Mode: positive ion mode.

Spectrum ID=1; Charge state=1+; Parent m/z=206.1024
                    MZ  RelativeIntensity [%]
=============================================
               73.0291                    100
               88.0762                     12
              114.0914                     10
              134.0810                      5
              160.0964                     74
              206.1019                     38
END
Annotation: Likely formula C8H15NO5 ([M+H]+, ion C8H16NO5+). Class: Carboxylic acids and derivatives. RT 4874 s.
Fragment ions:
  206.1019 = precursor
  160.0964 = C7H14NO3+
  134.0810 = C5H12NO3+
  114.0914 = C6H12NO+
  88.0762 = C4H10NO+
  73.0291 = C3H5O2+
Possible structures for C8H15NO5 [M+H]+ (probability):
  O=COCCN(CCO)CCOC=O (in silico) (12%)
  none of these (88%)

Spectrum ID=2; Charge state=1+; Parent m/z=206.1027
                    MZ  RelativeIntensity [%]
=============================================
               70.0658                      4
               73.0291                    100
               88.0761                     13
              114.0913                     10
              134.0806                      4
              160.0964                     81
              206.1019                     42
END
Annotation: Likely formula C8H15NO5 ([M+H]+, ion C8H16NO5+). Class: Carboxylic acids and derivatives. RT 4876 s.
Fragment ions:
  206.1019 = precursor
  160.0964 = C7H14NO3+
  114.0913 = C6H12NO+
  88.0761 = C4H10NO+
  73.0291 = C3H5O2+
Possible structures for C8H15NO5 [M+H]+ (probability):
  O=COCCN(CCO)CCOC=O (in silico) (12%)
  none of these (88%)

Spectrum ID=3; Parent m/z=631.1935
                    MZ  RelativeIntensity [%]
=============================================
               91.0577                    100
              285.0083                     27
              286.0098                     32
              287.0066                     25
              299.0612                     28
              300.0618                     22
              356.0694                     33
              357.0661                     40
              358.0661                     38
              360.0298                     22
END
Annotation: Unassigned. RT 4872 s.

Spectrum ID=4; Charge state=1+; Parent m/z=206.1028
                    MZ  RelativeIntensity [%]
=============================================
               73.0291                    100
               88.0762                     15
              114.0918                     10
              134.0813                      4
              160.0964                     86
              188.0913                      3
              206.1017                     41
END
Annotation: Likely formula C8H15NO5 ([M+H]+, ion C8H16NO5+). Class: Carboxylic acids and derivatives. RT 4871 s.
Fragment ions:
  206.1017 = precursor
  160.0964 = C7H14NO3+
  134.0813 = C5H12NO3+
  114.0918 = C6H12NO+
  88.0762 = C4H10NO+
  73.0291 = C3H5O2+
Possible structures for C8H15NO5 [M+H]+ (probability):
  O=COCCN(CCO)CCOC=O (in silico) (12%)
  none of these (88%)

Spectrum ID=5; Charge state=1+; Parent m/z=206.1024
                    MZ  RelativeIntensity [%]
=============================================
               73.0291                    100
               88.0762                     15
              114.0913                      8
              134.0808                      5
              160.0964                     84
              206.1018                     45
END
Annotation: Likely formula C8H15NO5 ([M+H]+, ion C8H16NO5+). Class: Carboxylic acids and derivatives. RT 4873 s.
Fragment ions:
  206.1018 = precursor
  160.0964 = C7H14NO3+
  134.0808 = C5H12NO3+
  114.0913 = C6H12NO+
  88.0762 = C4H10NO+
  73.0291 = C3H5O2+
Possible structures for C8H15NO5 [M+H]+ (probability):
  O=COCCN(CCO)CCOC=O (in silico) (12%)
  none of these (88%)

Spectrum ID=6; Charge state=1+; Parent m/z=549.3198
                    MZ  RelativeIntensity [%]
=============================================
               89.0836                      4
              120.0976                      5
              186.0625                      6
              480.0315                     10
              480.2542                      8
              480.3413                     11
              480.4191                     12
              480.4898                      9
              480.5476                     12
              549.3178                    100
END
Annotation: Unknown. RT 4878 s.

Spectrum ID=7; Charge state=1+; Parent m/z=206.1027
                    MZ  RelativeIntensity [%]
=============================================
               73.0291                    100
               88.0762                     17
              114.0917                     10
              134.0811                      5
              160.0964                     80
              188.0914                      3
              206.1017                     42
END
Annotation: Likely formula C8H15NO5 ([M+H]+, ion C8H16NO5+). Class: Carboxylic acids and derivatives. RT 4879 s.
Fragment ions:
  206.1017 = precursor
  160.0964 = C7H14NO3+
  134.0811 = C5H12NO3+
  114.0917 = C6H12NO+
  88.0762 = C4H10NO+
  73.0291 = C3H5O2+
Possible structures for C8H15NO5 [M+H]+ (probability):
  O=COCCN(CCO)CCOC=O (in silico) (12%)
  none of these (88%)

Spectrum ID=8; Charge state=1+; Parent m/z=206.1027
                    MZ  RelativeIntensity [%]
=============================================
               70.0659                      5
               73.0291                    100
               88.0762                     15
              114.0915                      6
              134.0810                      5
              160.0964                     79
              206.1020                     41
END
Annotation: Likely formula C8H15NO5 ([M+H]+, ion C8H16NO5+). Class: Carboxylic acids and derivatives. RT 4877 s.
Fragment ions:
  206.1020 = precursor
  160.0964 = C7H14NO3+
  134.0810 = C5H12NO3+
  114.0915 = C6H12NO+
  88.0762 = C4H10NO+
  73.0291 = C3H5O2+
  70.0659 = C4H8N+
Possible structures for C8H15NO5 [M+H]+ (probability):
  O=COCCN(CCO)CCOC=O (in silico) (12%)
  none of these (88%)

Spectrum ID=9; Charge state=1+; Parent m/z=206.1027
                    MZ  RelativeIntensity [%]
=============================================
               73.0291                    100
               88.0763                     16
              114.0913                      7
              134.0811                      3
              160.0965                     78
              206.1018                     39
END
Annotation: Likely formula C8H15NO5 ([M+H]+, ion C8H16NO5+). Class: Carboxylic acids and derivatives. RT 4868 s.
Fragment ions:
  206.1018 = precursor
  160.0965 = C7H14NO3+
  114.0913 = C6H12NO+
  88.0763 = C4H10NO+
  73.0291 = C3H5O2+
Possible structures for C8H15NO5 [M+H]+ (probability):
  O=COCCN(CCO)CCOC=O (in silico) (12%)
  none of these (88%)

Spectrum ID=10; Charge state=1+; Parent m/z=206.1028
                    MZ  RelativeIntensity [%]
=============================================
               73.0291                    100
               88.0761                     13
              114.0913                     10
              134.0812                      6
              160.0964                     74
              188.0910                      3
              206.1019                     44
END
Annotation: Likely formula C8H15NO5 ([M+H]+, ion C8H16NO5+). Class: Carboxylic acids and derivatives. RT 4866 s.
Fragment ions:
  206.1019 = precursor
  160.0964 = C7H14NO3+
  134.0812 = C5H12NO3+
  114.0913 = C6H12NO+
  88.0761 = C4H10NO+
  73.0291 = C3H5O2+
Possible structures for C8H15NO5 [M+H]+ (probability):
  O=COCCN(CCO)CCOC=O (in silico) (12%)
  none of these (88%)

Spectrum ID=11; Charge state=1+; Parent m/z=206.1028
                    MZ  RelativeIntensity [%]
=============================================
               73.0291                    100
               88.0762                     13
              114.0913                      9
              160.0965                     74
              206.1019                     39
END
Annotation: Likely formula C8H15NO5 ([M+H]+, ion C8H16NO5+). Class: Carboxylic acids and derivatives. RT 4870 s.
Fragment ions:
  206.1019 = precursor
  160.0965 = C7H14NO3+
  114.0913 = C6H12NO+
  88.0762 = C4H10NO+
  73.0291 = C3H5O2+
Possible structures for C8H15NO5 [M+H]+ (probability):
  O=COCCN(CCO)CCOC=O (in silico) (12%)
  none of these (88%)

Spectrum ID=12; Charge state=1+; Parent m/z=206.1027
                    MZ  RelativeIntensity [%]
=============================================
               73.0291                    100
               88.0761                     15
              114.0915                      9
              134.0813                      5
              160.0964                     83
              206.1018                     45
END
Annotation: Likely formula C8H15NO5 ([M+H]+, ion C8H16NO5+). Class: Carboxylic acids and derivatives. RT 4880 s.
Fragment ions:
  206.1018 = precursor
  160.0964 = C7H14NO3+
  134.0813 = C5H12NO3+
  114.0915 = C6H12NO+
  88.0761 = C4H10NO+
  73.0291 = C3H5O2+
Possible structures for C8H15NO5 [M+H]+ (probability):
  O=COCCN(CCO)CCOC=O (in silico) (12%)
  none of these (88%)

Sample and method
Source: Streptomyces coelicolor
Acquired on: Diones UltiMate 3000
Preparation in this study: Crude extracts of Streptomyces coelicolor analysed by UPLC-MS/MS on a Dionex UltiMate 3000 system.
Dataset: Streptomyces data August 2019
